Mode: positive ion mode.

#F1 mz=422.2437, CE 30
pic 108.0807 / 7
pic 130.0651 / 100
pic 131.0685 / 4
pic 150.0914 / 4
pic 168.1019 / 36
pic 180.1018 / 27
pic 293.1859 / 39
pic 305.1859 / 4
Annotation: Likely formula C25H31N3O3 ([M+H]+, ion C25H32N3O3+). Confidence 0.90. RT 11.9 min.
Fragment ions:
- 293.1859 = C16H25N2O3+
- 180.1018 = C10H14NO2+
- 168.1019 = C9H14NO2+
- 130.0651 = C9H8N+
- 108.0807 = C7H10N+

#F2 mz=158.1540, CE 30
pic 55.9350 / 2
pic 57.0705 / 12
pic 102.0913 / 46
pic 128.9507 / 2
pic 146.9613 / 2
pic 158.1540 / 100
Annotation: Likely formula C9H19NO ([M+H]+, ion C9H20NO+). Confidence 0.96. RT 12.0 min.
Fragment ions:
- 158.1540 = C9H20NO+ (precursor)
- 102.0913 = C5H12NO+ loss of C4H8
- 57.0705 = C4H9+

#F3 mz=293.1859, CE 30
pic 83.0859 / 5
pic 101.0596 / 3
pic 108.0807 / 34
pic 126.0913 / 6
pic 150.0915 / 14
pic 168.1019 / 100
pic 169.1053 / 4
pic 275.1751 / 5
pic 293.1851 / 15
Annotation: Ion formula C16H25N2O3+; adduct and structure open. Confidence 0.98. Possibly an in-source product of F1. RT 12.0 min.
Fragment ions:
- 293.1851 = C16H25N2O3+ (precursor)
- 275.1751 = C16H23N2O2+ loss of H2O
- 168.1019 = C9H14NO2+
- 150.0915 = C9H12NO+
- 126.0913 = C7H12NO+
- 108.0807 = C7H10N+
- 83.0859 = C6H11+

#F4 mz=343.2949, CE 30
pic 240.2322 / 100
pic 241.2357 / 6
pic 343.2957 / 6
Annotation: Lauramidopropyl betaine, C19H39N2O3, [M]+, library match (level 2). SMILES C(CNC(=O)CCCCCCCCCCC)C[N+](C)(C)CC(=O)O Branching and double-bond position are not determined by this spectrum. Class: Carboxylic acids and derivatives. RT 12.0 min.
Fragment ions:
- 343.2957 = C19H39N2O3+ (precursor)
- 240.2322 = C15H30NO+

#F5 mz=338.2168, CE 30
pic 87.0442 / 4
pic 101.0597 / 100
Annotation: Ion C15H32NO7+; neutral C15H28O7, RDBE 2; structure open. RT 12.0 min.
Fragment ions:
- 101.0597 = C5H9O2+

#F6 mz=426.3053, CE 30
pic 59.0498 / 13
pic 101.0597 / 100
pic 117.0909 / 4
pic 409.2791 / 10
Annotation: Likely formula C20H40O8 ([M+NH4]+, ion C20H44NO8+). Class: Carboxylic acids and derivatives. Confidence 0.92. RT 12.0 min.
Fragment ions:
- 409.2791 = C20H41O8+ loss of NH3
- 101.0597 = C5H9O2+
- 59.0498 = C3H7O+
Structure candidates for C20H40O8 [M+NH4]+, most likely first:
- CC(=O)OCC(C)OCC(C)OCC(C)OCC(C)OCC(C)OCC(C)O (in silico): 0.11
- CC(=O)OC(C)COC(C)COC(C)COC(C)COC(C)COC(C)CO (in silico): 0.03
- other: 0.86

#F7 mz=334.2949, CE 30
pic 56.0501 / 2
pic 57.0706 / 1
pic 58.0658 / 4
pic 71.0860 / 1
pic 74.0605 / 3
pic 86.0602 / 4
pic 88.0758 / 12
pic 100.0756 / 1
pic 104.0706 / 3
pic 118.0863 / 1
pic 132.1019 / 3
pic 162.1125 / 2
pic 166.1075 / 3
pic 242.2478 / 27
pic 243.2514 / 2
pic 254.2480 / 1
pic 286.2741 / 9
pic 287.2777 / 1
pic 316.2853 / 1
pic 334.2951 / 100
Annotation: Ion formula C18H40NO4+; adduct and structure open. Class: Organonitrogen compounds. Confidence 0.99. RT 12.0 min.
Fragment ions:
- 334.2951 = C18H40NO4+ (precursor)
- 316.2853 = C18H38NO3+ loss of H2O
- 286.2741 = C17H36NO2+ loss of CH4O2
- 242.2478 = C15H32NO+ loss of C3H8O3
- 166.1075 = C6H16NO4+
- 162.1125 = C7H16NO3+
- 132.1019 = C6H14NO2+
- 104.0706 = C4H10NO2+
- 88.0758 = C4H10NO+
- 86.0602 = C4H8NO+
- 74.0605 = C3H8NO+
- 71.0860 = C5H11+
- 58.0658 = C3H8N+
- 57.0706 = C4H9+
- 56.0501 = C3H6N+

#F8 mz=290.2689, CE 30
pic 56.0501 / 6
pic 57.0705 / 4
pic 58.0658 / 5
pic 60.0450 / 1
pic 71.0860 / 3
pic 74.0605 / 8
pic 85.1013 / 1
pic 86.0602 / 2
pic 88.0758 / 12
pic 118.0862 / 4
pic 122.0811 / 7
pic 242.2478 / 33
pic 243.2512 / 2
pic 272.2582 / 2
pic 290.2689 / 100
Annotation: Ion formula C16H36NO3+; adduct and structure open. Class: Organonitrogen compounds. Confidence 0.99. RT 12.0 min.
Fragment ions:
- 290.2689 = C16H36NO3+ (precursor)
- 272.2582 = C16H34NO2+ loss of H2O
- 242.2478 = C15H32NO+ loss of CH4O2
- 122.0811 = C4H12NO3+
- 118.0862 = C5H12NO2+
- 88.0758 = C4H10NO+
- 86.0602 = C4H8NO+
- 74.0605 = C3H8NO+
- 71.0860 = C5H11+
- 58.0658 = C3H8N+
- 57.0705 = C4H9+
- 56.0501 = C3H6N+

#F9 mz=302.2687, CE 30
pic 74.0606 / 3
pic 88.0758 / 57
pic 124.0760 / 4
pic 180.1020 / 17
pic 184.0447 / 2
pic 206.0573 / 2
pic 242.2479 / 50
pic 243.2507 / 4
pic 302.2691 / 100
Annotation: Likely formula C17H35NO3 ([M+H]+, ion C17H36NO3+). Confidence 0.86. RT 12.0 min.
Fragment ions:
- 302.2691 = C17H36NO3+ (precursor)
- 242.2479 = C15H32NO+ loss of C2H4O2
- 124.0760 = C7H10NO+
- 88.0758 = C4H10NO+
- 74.0606 = C3H8NO+
Structure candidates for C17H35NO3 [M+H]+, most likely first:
- 3-[dodecyl(2-hydroxyethyl)amino]propanoic acid, CCCCCCCCCCCCN(CCO)CCC(=O)O: 0.42
- other: 0.58

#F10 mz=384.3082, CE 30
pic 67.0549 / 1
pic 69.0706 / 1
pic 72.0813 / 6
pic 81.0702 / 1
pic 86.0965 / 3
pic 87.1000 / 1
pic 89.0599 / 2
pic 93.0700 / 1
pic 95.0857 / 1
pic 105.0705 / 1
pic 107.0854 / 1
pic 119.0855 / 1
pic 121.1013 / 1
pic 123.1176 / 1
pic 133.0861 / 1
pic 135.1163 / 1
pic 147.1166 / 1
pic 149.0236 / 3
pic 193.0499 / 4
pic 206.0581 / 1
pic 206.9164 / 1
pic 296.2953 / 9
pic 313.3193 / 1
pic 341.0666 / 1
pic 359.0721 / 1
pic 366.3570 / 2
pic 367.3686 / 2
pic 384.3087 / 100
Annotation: Likely formula C20H43NO4 ([M+Na]+, ion C20H43NNaO4+). This ion alone may not settle the call. Confidence 0.91. RT 12.1 min.
Fragment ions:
- 384.3087 = C20H43NNaO4+ (precursor)
- 296.2953 = C19H38NO+ loss of CH5NaO3
- 147.1166 = C11H15+
- 135.1163 = C10H15+
- 123.1176 = C9H15+
- 121.1013 = C9H13+
- 119.0855 = C9H11+
- 107.0854 = C8H11+
- 105.0705 = C8H9+
- 95.0857 = C7H11+
- 93.0700 = C7H9+
- 86.0965 = C5H12N+
- 81.0702 = C6H9+
- 72.0813 = C4H10N+
- 69.0706 = C5H9+
- 67.0549 = C5H7+

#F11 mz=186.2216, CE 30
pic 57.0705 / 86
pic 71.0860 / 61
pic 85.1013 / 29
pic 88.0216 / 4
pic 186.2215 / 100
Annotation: Ion formula C12H28N+; adduct and structure open. Class: Organonitrogen compounds. Confidence 1.00. RT 12.1 min.
Fragment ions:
- 186.2215 = C12H28N+ (precursor)
- 85.1013 = C6H13+
- 71.0860 = C5H11+
- 57.0705 = C4H9+

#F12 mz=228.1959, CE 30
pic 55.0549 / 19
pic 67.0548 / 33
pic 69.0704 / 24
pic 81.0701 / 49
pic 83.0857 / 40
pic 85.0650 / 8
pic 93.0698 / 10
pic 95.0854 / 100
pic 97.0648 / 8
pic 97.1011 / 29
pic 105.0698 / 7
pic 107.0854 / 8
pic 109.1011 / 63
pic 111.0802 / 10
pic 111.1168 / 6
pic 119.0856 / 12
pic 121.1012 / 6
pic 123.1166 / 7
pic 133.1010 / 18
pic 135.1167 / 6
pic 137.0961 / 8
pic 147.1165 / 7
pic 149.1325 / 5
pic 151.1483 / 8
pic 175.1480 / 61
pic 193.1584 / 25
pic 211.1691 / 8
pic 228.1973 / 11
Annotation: Ion formula C13H26NO2+; adduct and structure open. Class: Fatty Acyls. Confidence 1.00. RT 12.1 min.
Fragment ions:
- 228.1973 = C13H26NO2+ (precursor)
- 211.1691 = C13H23O2+ loss of NH3
- 193.1584 = C13H21O+ loss of H2O + NH3
- 175.1480 = C13H19+ loss of 2 H2O + NH3
- 151.1483 = C11H19+ loss of C2H7NO2
- 149.1325 = C11H17+ loss of C2H9NO2
- 147.1165 = C11H15+ loss of C2H11NO2
- 135.1167 = C10H15+ loss of C3H11NO2
- 133.1010 = C10H13+ loss of C3H13NO2
- 123.1166 = C9H15+
- 121.1012 = C9H13+
- 119.0856 = C9H11+
- 111.1168 = C8H15+
- 111.0802 = C7H11O+
- 109.1011 = C8H13+
- 107.0854 = C8H11+
- 105.0698 = C8H9+
- 97.1011 = C7H13+
- 97.0648 = C6H9O+
- 95.0854 = C7H11+
- 93.0698 = C7H9+
- 85.0650 = C5H9O+
- 83.0857 = C6H11+
- 81.0701 = C6H9+
- 69.0704 = C5H9+
- 67.0548 = C5H7+
- 55.0549 = C4H7+

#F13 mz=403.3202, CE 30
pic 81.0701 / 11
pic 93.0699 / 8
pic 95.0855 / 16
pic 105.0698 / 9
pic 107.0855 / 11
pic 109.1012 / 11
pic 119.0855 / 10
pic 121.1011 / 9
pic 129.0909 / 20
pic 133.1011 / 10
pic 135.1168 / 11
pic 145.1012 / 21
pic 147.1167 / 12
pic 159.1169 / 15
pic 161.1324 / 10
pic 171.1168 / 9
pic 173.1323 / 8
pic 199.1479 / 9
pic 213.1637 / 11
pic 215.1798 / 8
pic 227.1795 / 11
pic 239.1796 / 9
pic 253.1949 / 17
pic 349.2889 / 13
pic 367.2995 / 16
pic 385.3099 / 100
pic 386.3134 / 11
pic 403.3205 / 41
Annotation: Ion formula C26H43O3+; adduct and structure open. Class: Steroids and steroid derivatives. Confidence 1.00. RT 12.1 min.
Fragment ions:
- 403.3205 = C26H43O3+ (precursor)
- 385.3099 = C26H41O2+ loss of H2O
- 367.2995 = C26H39O+ loss of 2 H2O
- 349.2889 = C26H37+ loss of 3 H2O
- 227.1795 = C17H23+
- 215.1798 = C16H23+
- 213.1637 = C16H21+
- 199.1479 = C15H19+
- 173.1323 = C13H17+
- 171.1168 = C13H15+
- 161.1324 = C12H17+
- 159.1169 = C12H15+
- 147.1167 = C11H15+
- 145.1012 = C11H13+
- 135.1168 = C10H15+
- 133.1011 = C10H13+
- 129.0909 = C7H13O2+
- 121.1011 = C9H13+
- 119.0855 = C9H11+
- 109.1012 = C8H13+
- 107.0855 = C8H11+
- 105.0698 = C8H9+
- 95.0855 = C7H11+
- 93.0699 = C7H9+
- 81.0701 = C6H9+

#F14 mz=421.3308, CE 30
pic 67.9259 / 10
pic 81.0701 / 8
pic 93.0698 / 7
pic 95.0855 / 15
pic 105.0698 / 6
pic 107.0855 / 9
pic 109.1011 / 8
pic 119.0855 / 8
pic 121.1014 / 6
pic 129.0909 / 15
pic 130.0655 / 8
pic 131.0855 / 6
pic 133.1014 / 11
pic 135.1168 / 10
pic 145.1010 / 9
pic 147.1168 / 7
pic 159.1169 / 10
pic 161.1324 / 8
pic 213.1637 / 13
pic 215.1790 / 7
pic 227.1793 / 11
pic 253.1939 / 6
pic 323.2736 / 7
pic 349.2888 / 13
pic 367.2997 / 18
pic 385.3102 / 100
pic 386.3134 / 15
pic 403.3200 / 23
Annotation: Ion formula C26H45O4+; adduct and structure open. Class: Steroids and steroid derivatives. Confidence 1.00. RT 12.1 min.
Fragment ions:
- 403.3200 = C26H43O3+ loss of H2O
- 385.3102 = C26H41O2+ loss of 2 H2O
- 367.2997 = C26H39O+ loss of 3 H2O
- 349.2888 = C26H37+ loss of H8O4
- 323.2736 = C24H35+ loss of C2H10O4
- 227.1793 = C17H23+
- 215.1790 = C16H23+
- 213.1637 = C16H21+
- 161.1324 = C12H17+
- 159.1169 = C12H15+
- 147.1168 = C11H15+
- 145.1010 = C11H13+
- 135.1168 = C10H15+
- 133.1014 = C10H13+
- 131.0855 = C10H11+
- 129.0909 = C7H13O2+
- 121.1014 = C9H13+
- 119.0855 = C9H11+
- 109.1011 = C8H13+
- 107.0855 = C8H11+
- 105.0698 = C8H9+
- 95.0855 = C7H11+
- 93.0698 = C7H9+
- 81.0701 = C6H9+

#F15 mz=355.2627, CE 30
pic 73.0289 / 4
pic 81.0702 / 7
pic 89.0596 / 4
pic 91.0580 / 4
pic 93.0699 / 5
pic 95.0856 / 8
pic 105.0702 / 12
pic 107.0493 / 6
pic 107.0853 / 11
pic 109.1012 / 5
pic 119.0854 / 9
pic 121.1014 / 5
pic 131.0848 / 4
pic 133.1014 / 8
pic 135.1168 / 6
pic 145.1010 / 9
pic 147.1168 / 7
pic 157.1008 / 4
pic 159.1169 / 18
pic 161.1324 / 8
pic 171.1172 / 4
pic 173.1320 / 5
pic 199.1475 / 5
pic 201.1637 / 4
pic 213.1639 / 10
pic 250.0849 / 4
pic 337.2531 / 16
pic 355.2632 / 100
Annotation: Ion formula C24H35O2+; adduct and structure open. Class: Steroids and steroid derivatives. Confidence 1.00. RT 12.1 min.
Fragment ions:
- 355.2632 = C24H35O2+ (precursor)
- 337.2531 = C24H33O+ loss of H2O
- 213.1639 = C16H21+
- 201.1637 = C15H21+
- 199.1475 = C15H19+
- 173.1320 = C13H17+
- 171.1172 = C13H15+
- 161.1324 = C12H17+
- 159.1169 = C12H15+
- 157.1008 = C12H13+
- 147.1168 = C11H15+
- 145.1010 = C11H13+
- 135.1168 = C10H15+
- 133.1014 = C10H13+
- 131.0848 = C10H11+
- 121.1014 = C9H13+
- 119.0854 = C9H11+
- 109.1012 = C8H13+
- 107.0853 = C8H11+
- 107.0493 = C7H7O+
- 105.0702 = C8H9+
- 95.0856 = C7H11+
- 93.0699 = C7H9+
- 81.0702 = C6H9+
- 73.0289 = C3H5O2+

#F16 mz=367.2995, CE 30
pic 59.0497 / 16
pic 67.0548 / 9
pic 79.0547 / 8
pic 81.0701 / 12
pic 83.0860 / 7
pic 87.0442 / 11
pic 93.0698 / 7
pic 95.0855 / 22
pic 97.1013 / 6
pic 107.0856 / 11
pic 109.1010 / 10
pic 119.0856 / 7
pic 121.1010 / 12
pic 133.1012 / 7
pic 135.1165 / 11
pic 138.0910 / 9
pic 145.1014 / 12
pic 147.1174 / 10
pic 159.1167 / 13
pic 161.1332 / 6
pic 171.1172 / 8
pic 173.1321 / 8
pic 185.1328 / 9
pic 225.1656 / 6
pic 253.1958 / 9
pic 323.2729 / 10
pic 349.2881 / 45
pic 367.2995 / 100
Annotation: Ion formula C26H39O+; adduct and structure open. Confidence 0.94. Co-elutes with F13, which gives this ion as a fragment: possibly formed in the source. RT 12.1 min.
Fragment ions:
- 367.2995 = C26H39O+ (precursor)
- 349.2881 = C26H37+ loss of H2O
- 323.2729 = C24H35+ loss of C2H4O
- 253.1958 = C19H25+
- 185.1328 = C14H17+
- 173.1321 = C13H17+
- 171.1172 = C13H15+
- 161.1332 = C12H17+
- 159.1167 = C12H15+
- 147.1174 = C11H15+
- 145.1014 = C11H13+
- 135.1165 = C10H15+
- 133.1012 = C10H13+
- 121.1010 = C9H13+
- 119.0856 = C9H11+
- 109.1010 = C8H13+
- 107.0856 = C8H11+
- 97.1013 = C7H13+
- 95.0855 = C7H11+
- 93.0698 = C7H9+
- 83.0860 = C6H11+
- 81.0701 = C6H9+
- 79.0547 = C6H7+
- 67.0548 = C5H7+
- 59.0497 = C3H7O+

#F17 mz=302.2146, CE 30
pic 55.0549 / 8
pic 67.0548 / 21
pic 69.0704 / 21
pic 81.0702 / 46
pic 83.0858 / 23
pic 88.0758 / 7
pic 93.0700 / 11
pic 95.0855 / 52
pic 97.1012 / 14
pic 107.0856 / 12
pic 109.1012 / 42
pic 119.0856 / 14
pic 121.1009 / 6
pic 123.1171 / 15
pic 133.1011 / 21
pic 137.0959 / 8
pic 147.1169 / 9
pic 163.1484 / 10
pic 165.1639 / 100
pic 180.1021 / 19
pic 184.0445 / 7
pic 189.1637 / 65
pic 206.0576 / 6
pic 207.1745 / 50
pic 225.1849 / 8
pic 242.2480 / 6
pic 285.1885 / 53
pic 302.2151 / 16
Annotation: Ion formula C16H32NO2S+; adduct and structure open. Confidence 0.97. RT 12.1 min.
Fragment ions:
- 302.2151 = C16H32NO2S+ (precursor)
- 285.1885 = C16H29O2S+ loss of NH3
- 242.2480 = C15H32NO+ loss of COS
- 225.1849 = C14H25O2+ loss of C2H7NS
- 207.1745 = C14H23O+ loss of C2H9NOS
- 189.1637 = C14H21+
- 165.1639 = C12H21+
- 163.1484 = C12H19+
- 147.1169 = C11H15+
- 137.0959 = C9H13O+
- 133.1011 = C10H13+
- 123.1171 = C9H15+
- 121.1009 = C9H13+
- 119.0856 = C9H11+
- 109.1012 = C8H13+
- 107.0856 = C8H11+
- 97.1012 = C7H13+
- 95.0855 = C7H11+
- 93.0700 = C7H9+
- 88.0758 = C4H10NO+
- 83.0858 = C6H11+
- 81.0702 = C6H9+
- 69.0704 = C5H9+
- 67.0548 = C5H7+
- 55.0549 = C4H7+

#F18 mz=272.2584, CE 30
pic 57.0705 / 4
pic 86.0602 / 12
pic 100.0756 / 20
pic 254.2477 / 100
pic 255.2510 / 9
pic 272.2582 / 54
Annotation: Likely formula C16H33NO2 ([M+H]+, ion C16H34NO2+). Confidence 0.81. RT 12.1 min.
Fragment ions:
- 272.2582 = C16H34NO2+ (precursor)
- 254.2477 = C16H32NO+ loss of H2O
- 100.0756 = C5H10NO+
- 86.0602 = C4H8NO+
- 57.0705 = C4H9+
Structure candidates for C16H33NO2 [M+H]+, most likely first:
- CCCCCCCCCCCCN1CCOC(O)C1 (in silico): 0.11
- other: 0.89

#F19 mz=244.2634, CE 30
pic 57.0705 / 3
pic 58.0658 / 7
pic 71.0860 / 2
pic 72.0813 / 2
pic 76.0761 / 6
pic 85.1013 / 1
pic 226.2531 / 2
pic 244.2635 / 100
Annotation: Likely formula C15H33NO ([M+H]+, ion C15H34NO+). Class: Organonitrogen compounds. Confidence 0.94. RT 12.1 min.
Fragment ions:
- 244.2635 = C15H34NO+ (precursor)
- 226.2531 = C15H32N+ loss of H2O
- 85.1013 = C6H13+
- 76.0761 = C3H10NO+
- 72.0813 = C4H10N+
- 71.0860 = C5H11+
- 58.0658 = C3H8N+
- 57.0705 = C4H9+
Structure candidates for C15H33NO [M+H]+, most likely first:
- 2-[dodecyl(methyl)amino]ethanol, CCCCCCCCCCCCN(C)CCO: 0.17
- other: 0.83

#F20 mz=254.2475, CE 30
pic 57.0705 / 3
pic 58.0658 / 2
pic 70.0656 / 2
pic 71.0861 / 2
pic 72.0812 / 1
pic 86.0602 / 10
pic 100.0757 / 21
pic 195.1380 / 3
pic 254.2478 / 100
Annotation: Ion formula C16H32NO+; adduct and structure open. Confidence 0.99. RT 12.1 min.
Fragment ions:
- 254.2478 = C16H32NO+ (precursor)
- 100.0757 = C5H10NO+
- 86.0602 = C4H8NO+
- 71.0861 = C5H11+
- 70.0656 = C4H8N+
- 58.0658 = C3H8N+
- 57.0705 = C4H9+

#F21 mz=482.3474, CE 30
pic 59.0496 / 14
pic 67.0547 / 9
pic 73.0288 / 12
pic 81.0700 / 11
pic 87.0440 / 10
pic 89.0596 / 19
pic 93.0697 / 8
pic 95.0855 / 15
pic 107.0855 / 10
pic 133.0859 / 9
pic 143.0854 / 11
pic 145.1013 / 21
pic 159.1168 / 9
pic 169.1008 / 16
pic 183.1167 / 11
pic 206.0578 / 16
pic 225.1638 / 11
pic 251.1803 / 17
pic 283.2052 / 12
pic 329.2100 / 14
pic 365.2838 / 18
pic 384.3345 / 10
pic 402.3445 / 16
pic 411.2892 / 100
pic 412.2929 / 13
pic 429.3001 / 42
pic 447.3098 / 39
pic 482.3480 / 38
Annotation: Likely formula C27H44O6 ([M+NH4]+, ion C27H48NO6+). Class: Steroids and steroid derivatives. Confidence 0.96. RT 12.2 min.
Fragment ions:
- 482.3480 = C27H48NO6+ (precursor)
- 447.3098 = C27H43O5+ loss of H2O + NH3
- 429.3001 = C27H41O4+ loss of 2 H2O + NH3
- 411.2892 = C27H39O3+ loss of H9NO3
- 365.2838 = C26H37O+
- 251.1803 = C19H23+
- 225.1638 = C17H21+
- 206.0578 = C11H10O4+•
- 183.1167 = C14H15+
- 169.1008 = C13H13+
- 159.1168 = C12H15+
- 145.1013 = C11H13+
- 143.0854 = C11H11+
- 107.0855 = C8H11+
- 95.0855 = C7H11+
- 93.0697 = C7H9+
- 87.0440 = C4H7O2+
- 81.0700 = C6H9+
- 73.0288 = C3H5O2+
- 67.0547 = C5H7+
- 59.0496 = C3H7O+

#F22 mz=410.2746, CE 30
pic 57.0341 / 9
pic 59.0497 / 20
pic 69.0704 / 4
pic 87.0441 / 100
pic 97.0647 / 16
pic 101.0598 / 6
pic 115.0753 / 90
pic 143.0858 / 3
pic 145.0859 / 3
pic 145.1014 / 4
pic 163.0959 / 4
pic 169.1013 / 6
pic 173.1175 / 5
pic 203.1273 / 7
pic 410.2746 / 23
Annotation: Best ion formula, uncertain: C19H40NO8+. Confidence 0.70. RT 12.2 min.
Fragment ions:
- 410.2746 = C19H40NO8+ (precursor)
- 203.1273 = C10H19O4+
- 173.1175 = C9H17O3+
- 169.1013 = C13H13+
- 145.1014 = C11H13+
- 115.0753 = C6H11O2+
- 101.0598 = C5H9O2+
- 97.0647 = C6H9O+
- 87.0441 = C4H7O2+
- 69.0704 = C5H9+
- 59.0497 = C3H7O+
- 57.0341 = C3H5O+

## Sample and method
Acquired on: Thermo Scientific Q Exactive Plus
